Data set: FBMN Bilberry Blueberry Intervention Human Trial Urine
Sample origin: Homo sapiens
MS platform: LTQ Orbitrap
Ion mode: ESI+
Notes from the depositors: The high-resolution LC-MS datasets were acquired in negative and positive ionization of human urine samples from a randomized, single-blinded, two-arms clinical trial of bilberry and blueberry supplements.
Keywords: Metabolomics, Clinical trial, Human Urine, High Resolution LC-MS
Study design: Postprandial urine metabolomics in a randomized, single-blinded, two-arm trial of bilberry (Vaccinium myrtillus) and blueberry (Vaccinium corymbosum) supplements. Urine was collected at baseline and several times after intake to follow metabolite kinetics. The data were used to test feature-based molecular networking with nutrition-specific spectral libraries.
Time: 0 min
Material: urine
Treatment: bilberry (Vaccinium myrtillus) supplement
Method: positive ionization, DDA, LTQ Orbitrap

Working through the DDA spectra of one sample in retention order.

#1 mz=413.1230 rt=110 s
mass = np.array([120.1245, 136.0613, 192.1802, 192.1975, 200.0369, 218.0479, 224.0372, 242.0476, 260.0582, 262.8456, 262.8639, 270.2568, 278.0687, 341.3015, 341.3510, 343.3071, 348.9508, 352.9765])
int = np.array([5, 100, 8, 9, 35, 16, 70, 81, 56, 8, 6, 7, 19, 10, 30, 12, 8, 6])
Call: Likely formula C15H20N6O6S ([M+H]+, ion C15H21N6O6S+). Class: 5'-deoxyribonucleosides.
Peaks: 136.0613 C5H6N5+; 200.0369 C8H10NO3S+; 218.0479 C8H12NO4S+; 224.0372 C10H10NO3S+; 242.0476 C10H12NO4S+; 260.0582 C10H14NO5S+; 278.0687 C10H16NO6S+
Ranked candidates for C15H20N6O6S [M+H]+: CC(=O)NC(CSCC1OC(n2cnc3c(N)ncnc32)C(O)C1O)C(=O)O (in silico) 0.19; something else 0.81

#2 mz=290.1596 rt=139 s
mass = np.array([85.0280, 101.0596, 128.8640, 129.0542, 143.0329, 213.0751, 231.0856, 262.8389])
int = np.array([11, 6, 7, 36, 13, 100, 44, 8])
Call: The ion is C13H24NO6+. Class: Fatty Acyls.
Peaks: 85.0280 C4H5O2+; 101.0596 C5H9O2+; 129.0542 C6H9O3+; 143.0329 C6H7O4+; 213.0751 C10H13O5+ loss of C3H11NO; 231.0856 C10H15O6+ loss of C3H9N

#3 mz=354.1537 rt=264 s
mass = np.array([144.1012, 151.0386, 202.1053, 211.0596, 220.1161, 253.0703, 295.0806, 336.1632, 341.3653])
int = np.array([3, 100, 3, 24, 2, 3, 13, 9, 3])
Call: The ion is C17H24NO7+.
Peaks: 151.0386 C8H7O3+; 211.0596 C10H11O5+; 295.0806 C14H15O7+ loss of C3H9N

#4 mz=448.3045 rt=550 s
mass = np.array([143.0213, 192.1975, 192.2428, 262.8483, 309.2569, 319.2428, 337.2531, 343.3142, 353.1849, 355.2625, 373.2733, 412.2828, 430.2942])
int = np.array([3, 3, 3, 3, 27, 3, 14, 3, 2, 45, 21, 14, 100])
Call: The ion is C26H42NO5+. Class: Steroids and steroid derivatives.
Peaks: 309.2569 C23H33+; 337.2531 C24H33O+; 355.2625 C24H35O2+ loss of C2H7NO3; 373.2733 C24H37O3+ loss of C2H5NO2; 412.2828 C26H38NO3+ loss of 2 H2O; 430.2942 C26H40NO4+ loss of H2O

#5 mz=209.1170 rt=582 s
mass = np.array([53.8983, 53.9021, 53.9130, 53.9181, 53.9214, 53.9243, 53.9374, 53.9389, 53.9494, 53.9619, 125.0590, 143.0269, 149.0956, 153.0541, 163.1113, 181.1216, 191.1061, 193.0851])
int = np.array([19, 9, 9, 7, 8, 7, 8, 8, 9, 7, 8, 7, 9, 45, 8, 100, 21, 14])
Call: Likely formula C12H16O3 ([M+H]+, ion C12H17O3+).
Peaks: 125.0590 C7H9O2+ loss of C5H8O; 149.0956 C10H13O+ loss of C2H4O2; 153.0541 C8H9O3+ loss of C4H8; 163.1113 C11H15O+ loss of CH2O2; 181.1216 C11H17O2+ loss of CO; 191.1061 C12H15O2+ loss of H2O; 193.0851 C11H13O3+ loss of CH4
